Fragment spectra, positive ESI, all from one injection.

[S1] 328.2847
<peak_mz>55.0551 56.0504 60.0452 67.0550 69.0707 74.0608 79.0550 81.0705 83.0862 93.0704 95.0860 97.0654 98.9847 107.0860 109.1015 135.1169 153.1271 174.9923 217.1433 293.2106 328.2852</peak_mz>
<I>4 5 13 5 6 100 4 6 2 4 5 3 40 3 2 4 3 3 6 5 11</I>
<annotation>"C4H7+" "C3H6N+" "C2H6NO+" "C5H7+" "C5H9+" "C3H8NO+" "" "C6H9+" "" "C7H9+" "C7H11+" "" "" "" "" "" "" "" "" "" "C19H38NO3+ precursor"</annotation>
Ion formula C19H38NO3+; adduct and structure open. (p = 1.00). CE 27.5.

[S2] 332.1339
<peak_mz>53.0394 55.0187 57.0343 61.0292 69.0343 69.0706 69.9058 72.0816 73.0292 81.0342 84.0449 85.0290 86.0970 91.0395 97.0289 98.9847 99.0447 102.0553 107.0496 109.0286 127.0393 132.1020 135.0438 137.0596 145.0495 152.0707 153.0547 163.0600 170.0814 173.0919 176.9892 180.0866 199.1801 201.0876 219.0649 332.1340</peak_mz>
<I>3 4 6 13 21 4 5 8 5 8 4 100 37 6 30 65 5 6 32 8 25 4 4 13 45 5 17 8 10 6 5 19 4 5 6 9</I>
<annotation>"" "C3H3O+" "C3H5O+" "C2H5O2+" "C4H5O+" "" "" "" "C3H5O2+" "C5H5O+" "" "C4H5O2+" "" "C3H7O3+" "C5H5O2+" "" "C5H7O2+" "" "C7H7O+" "C6H5O2+" "C6H7O3+" "" "" "C8H9O2+" "C6H9O4+" "C8H10NO2+" "C8H9O3+" "C6H11O5+" "C8H12NO3+" "" "" "C6H14NO5+" "" "" "C12H11O4+" "C14H22NO8+ precursor"</annotation>
Ion formula C14H22NO8+; adduct and structure open. (p = 1.00). CE 27.5.

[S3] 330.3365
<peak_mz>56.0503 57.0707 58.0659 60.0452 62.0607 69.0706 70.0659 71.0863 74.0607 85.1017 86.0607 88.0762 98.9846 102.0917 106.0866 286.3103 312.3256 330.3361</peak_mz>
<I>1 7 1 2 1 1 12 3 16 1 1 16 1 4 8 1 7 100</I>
<annotation>"" "C4H9+" "" "" "" "" "" "C5H11+" "" "C6H13+" "" "" "" "" "" "C18H40NO+ loss of C2H4O" "C20H42NO+ loss of H2O" "C20H44NO2+ precursor"</annotation>
Ion formula C20H44NO2+; adduct and structure open. (p = 1.00). CE 27.5.

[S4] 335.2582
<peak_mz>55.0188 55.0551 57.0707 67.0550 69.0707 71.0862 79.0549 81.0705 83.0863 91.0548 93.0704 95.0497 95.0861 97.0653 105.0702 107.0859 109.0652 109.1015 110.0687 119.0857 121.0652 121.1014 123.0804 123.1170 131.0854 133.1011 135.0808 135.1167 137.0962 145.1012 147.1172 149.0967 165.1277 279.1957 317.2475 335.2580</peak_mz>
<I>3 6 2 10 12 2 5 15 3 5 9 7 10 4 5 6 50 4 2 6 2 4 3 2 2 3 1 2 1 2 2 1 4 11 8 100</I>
<annotation>"C3H3O+" "C4H7+" "" "C5H7+" "C5H9+" "" "C6H7+" "C6H9+" "C6H11+" "C7H7+" "C7H9+" "C6H7O+" "C7H11+" "C6H9O+" "C8H9+" "C8H11+" "C7H9O+" "C8H13+" "" "C9H11+" "C8H9O+" "C9H13+" "C8H11O+" "" "" "C10H13+" "" "C10H15+" "" "C11H13+" "" "" "C11H17O+" "C17H27O3+ loss of C4H8" "C21H33O2+ loss of H2O" "C21H35O3+ precursor"</annotation>
Ion formula C21H35O3+; adduct and structure open. (p = 1.00). CE 27.5.

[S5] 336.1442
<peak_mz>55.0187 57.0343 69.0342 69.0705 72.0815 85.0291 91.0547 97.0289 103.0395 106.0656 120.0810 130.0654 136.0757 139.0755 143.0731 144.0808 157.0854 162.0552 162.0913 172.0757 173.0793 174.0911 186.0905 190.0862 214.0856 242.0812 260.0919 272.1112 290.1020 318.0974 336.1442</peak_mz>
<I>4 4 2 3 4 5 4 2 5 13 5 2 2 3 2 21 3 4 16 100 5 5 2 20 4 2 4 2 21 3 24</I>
<annotation>"C3H3O+" "" "" "" "C4H10N+" "C4H5O2+" "" "" "C4H7O3+" "C7H8N+" "C8H10N+" "" "" "" "" "C10H10N+" "" "" "C10H12NO+" "C11H10NO+" "" "C11H12NO+" "" "C11H12NO2+" "C13H12NO2+" "" "C14H14NO4+ loss of C3H8O2" "" "C15H16NO5+ loss of C2H6O" "" "C17H22NO6+ precursor"</annotation>
Ion formula C17H22NO6+; adduct and structure open. (p = 0.98). CE 27.5.

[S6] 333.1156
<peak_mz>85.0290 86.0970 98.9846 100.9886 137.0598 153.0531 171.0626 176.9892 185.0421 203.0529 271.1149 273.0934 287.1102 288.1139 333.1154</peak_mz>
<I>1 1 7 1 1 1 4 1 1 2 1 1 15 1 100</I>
<annotation>"C4H5O2+" "" "" "" "C8H9O2+" "" "C6H12NaO4+" "" "" "C6H12NaO6+" "C11H20NaO6+ loss of CH2O3" "" "C11H20NaO7+ loss of CH2O2" "" "C12H22NaO9+ precursor"</annotation>
Ion C12H22NaO9+, likely [M+Na]+ of C12H22O9; structure open. (p = 0.96). CE 27.5.

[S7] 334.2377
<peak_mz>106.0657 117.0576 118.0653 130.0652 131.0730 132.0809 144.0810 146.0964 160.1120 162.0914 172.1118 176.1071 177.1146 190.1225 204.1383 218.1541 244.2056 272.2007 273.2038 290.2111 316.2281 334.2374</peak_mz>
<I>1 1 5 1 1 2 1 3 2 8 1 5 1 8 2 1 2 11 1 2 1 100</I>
<annotation>"C7H8N+" "" "C8H8N+" "C9H8N+" "C9H9N+•" "C9H10N+" "C10H10N+" "C10H12N+" "C11H14N+" "C10H12NO+" "C12H14N+" "C11H14NO+" "" "C12H16NO+" "C13H18NO+" "C14H20NO+" "C17H26N+ loss of C3H6O3" "C18H26NO+ loss of C2H6O2" "" "C18H28NO2+ loss of C2H4O" "C20H30NO2+ loss of H2O" "C20H32NO3+ precursor"</annotation>
Ion C20H32NO3+, likely [M+H]+ of C20H31NO3; structure open. (p = 0.85). CE 27.5.

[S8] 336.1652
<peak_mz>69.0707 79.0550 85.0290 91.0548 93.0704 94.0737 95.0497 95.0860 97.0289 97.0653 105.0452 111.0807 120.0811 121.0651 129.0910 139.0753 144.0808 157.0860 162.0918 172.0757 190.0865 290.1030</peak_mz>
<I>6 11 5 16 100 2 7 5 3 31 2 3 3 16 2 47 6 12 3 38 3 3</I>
<annotation>"C5H9+" "C6H7+" "C4H5O2+" "C7H7+" "C7H9+" "" "C6H7O+" "C7H11+" "" "C6H9O+" "" "" "" "C8H9O+" "" "C8H11O2+" "" "C8H13O3+" "" "C11H10NO+" "" ""</annotation>
Ion formula C14H26NO8+; adduct and structure open. (p = 1.00). CE 27.5.

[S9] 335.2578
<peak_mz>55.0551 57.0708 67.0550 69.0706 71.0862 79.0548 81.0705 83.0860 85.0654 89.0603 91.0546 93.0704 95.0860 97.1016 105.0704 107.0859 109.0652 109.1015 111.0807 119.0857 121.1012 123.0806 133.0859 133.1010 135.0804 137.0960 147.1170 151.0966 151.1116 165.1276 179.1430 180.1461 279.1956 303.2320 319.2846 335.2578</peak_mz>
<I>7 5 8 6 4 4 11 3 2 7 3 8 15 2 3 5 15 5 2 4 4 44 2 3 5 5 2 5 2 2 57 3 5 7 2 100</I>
<annotation>"C4H7+" "C4H9+" "C5H7+" "C5H9+" "C5H11+" "C6H7+" "C6H9+" "C6H11+" "C5H9O+" "" "C7H7+" "C7H9+" "C7H11+" "" "C8H9+" "C8H11+" "C7H9O+" "C8H13+" "" "C9H11+" "C9H13+" "C8H11O+" "" "C10H13+" "C9H11O+" "C9H13O+" "" "" "C10H15O+" "" "C12H19O+" "" "C17H27O3+ loss of C4H8" "C20H31O2+ loss of CH4O" "" "C21H35O3+ precursor"</annotation>
Ion formula C21H35O3+; adduct and structure open. (p = 1.00). CE 27.5.

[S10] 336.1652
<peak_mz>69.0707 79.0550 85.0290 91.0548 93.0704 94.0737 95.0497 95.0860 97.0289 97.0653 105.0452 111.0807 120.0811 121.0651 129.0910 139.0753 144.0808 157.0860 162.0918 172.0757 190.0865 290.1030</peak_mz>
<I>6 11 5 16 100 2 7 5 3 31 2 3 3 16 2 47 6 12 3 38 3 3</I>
<annotation>"C5H9+" "C6H7+" "C4H5O2+" "C7H7+" "C7H9+" "" "C6H7O+" "C7H11+" "" "C6H9O+" "" "" "" "C8H9O+" "" "C8H11O2+" "" "C8H13O3+" "" "C11H10NO+" "" ""</annotation>
Ion formula C14H26NO8+; adduct and structure open. (p = 1.00). CE 27.5.

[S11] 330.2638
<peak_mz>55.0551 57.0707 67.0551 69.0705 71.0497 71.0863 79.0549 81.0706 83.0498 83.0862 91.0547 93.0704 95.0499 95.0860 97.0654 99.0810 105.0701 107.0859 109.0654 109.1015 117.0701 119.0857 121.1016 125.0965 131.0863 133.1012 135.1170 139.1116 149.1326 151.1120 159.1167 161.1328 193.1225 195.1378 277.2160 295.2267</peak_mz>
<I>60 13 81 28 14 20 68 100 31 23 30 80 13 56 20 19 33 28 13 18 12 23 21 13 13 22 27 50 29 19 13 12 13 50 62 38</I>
<annotation>"C4H7+" "C4H9+" "C5H7+" "C5H9+" "C4H7O+" "C5H11+" "C6H7+" "C6H9+" "C5H7O+" "C6H11+" "C7H7+" "C7H9+" "C6H7O+" "C7H11+" "C6H9O+" "C6H11O+" "C8H9+" "C8H11+" "C7H9O+" "C8H13+" "C9H9+" "C9H11+" "C9H13+" "C8H13O+" "C10H11+" "C10H13+" "C10H15+" "C9H15O+" "C11H17+" "C10H15O+" "C12H15+" "C12H17+" "" "" "C18H29O2+ loss of 2 H2O + NH3" "C18H31O3+ loss of H2O + NH3"</annotation>
Ion C18H36NO4+, likely [M+NH4]+ of C18H32O4; structure open. (p = 0.96). CE 27.5.

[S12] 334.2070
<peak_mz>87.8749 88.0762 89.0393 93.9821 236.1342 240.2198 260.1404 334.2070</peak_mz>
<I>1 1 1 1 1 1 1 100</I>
Not annotated. CE 27.5.

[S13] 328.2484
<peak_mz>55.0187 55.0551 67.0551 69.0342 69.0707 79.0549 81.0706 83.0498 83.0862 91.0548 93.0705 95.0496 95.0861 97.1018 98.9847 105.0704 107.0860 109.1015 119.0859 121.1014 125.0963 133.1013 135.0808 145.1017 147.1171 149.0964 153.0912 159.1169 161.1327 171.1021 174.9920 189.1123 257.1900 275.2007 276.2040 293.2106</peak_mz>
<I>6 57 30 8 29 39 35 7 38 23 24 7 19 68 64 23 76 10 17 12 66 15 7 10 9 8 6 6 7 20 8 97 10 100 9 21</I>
<annotation>"C3H3O+" "C4H7+" "C5H7+" "C4H5O+" "C5H9+" "C6H7+" "C6H9+" "C5H7O+" "C6H11+" "C7H7+" "C7H9+" "C6H7O+" "C7H11+" "C7H13+" "" "C8H9+" "C8H11+" "C8H13+" "C9H11+" "C9H13+" "C8H13O+" "C10H13+" "C9H11O+" "C11H13+" "C11H15+" "C10H13O+" "C9H13O2+" "C12H15+" "C12H17+" "C9H15O3+" "" "C9H17O4+" "C18H25O+ loss of H9NO3" "C18H27O2+ loss of 2 H2O + NH3" "" "C18H29O3+ loss of H2O + NH3"</annotation>
Ion formula C18H34NO4+; adduct and structure open. (p = 0.93). CE 27.5.

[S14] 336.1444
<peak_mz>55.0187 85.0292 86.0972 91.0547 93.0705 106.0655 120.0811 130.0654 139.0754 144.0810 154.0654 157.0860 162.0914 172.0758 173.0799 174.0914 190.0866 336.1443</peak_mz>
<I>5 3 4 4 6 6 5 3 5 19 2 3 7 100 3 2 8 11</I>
<annotation>"C3H3O+" "" "" "" "C7H9+" "C7H8N+" "C8H10N+" "" "C8H11O2+" "C10H10N+" "" "" "C10H12NO+" "C11H10NO+" "" "" "C11H12NO2+" "C17H22NO6+ precursor"</annotation>
Ion formula C17H22NO6+; adduct and structure open. (p = 0.98). CE 27.5.

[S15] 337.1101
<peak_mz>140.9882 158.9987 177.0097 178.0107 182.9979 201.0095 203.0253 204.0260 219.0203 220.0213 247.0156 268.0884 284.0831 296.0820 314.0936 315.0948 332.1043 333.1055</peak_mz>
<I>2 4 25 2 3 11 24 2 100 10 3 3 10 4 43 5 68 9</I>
No confident match or formula. CE 27.5.

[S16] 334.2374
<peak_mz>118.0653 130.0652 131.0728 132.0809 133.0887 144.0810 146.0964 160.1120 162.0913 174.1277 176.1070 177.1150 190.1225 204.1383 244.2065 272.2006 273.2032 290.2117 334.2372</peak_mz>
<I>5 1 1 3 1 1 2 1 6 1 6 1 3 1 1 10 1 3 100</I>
<annotation>"C8H8N+" "C9H8N+" "" "C9H10N+" "" "C10H10N+" "C10H12N+" "C11H14N+" "C10H12NO+" "C12H16N+" "C11H14NO+" "" "C12H16NO+" "C13H18NO+" "C17H26N+ loss of C3H6O3" "C18H26NO+ loss of C2H6O2" "" "C18H28NO2+ loss of C2H4O" "C20H32NO3+ precursor"</annotation>
Ion C20H32NO3+, likely [M+H]+ of C20H31NO3; structure open. (p = 0.85). CE 27.5.

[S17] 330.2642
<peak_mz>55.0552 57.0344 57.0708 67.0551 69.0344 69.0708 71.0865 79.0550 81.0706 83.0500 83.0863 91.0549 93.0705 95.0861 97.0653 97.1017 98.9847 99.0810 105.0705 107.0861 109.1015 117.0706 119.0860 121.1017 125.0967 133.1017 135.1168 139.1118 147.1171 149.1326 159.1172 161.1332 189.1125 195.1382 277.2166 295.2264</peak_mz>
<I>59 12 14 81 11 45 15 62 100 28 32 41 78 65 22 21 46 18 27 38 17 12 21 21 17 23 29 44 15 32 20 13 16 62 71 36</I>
<annotation>"C4H7+" "C3H5O+" "C4H9+" "C5H7+" "C4H5O+" "C5H9+" "C5H11+" "C6H7+" "C6H9+" "C5H7O+" "C6H11+" "C7H7+" "C7H9+" "C7H11+" "C6H9O+" "C7H13+" "" "C6H11O+" "C8H9+" "C8H11+" "C8H13+" "C9H9+" "C9H11+" "C9H13+" "C8H13O+" "C10H13+" "C10H15+" "C9H15O+" "C11H15+" "C11H17+" "C12H15+" "C12H17+" "C9H17O4+" "" "C18H29O2+ loss of 2 H2O + NH3" "C18H31O3+ loss of H2O + NH3"</annotation>
Ion C18H36NO4+, likely [M+NH4]+ of C18H32O4; structure open. (p = 0.96). CE 27.5.

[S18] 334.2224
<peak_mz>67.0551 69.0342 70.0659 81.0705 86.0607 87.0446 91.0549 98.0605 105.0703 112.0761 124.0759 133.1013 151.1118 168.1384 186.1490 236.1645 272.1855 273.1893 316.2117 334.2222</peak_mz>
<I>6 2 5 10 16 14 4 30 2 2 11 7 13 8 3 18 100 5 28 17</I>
<annotation>"C5H7+" "" "C4H8N+" "C6H9+" "C4H8NO+" "C4H7O2+" "C7H7+" "C5H8NO+" "" "" "C7H10NO+" "C10H13+" "C10H15O+" "C10H18NO+" "" "C14H22NO2+ loss of C2H10O4" "C14H26NO4+ loss of C2H6O2" "" "C16H30NO5+ loss of H2O" "C16H32NO6+ precursor"</annotation>
Ion C16H32NO6+, likely [M+H]+ of C16H31NO6; structure open. (p = 0.99). CE 27.5.

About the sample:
Organism listed for the study: Rostellularia procumbens
Instrument: Q Exactive
Title: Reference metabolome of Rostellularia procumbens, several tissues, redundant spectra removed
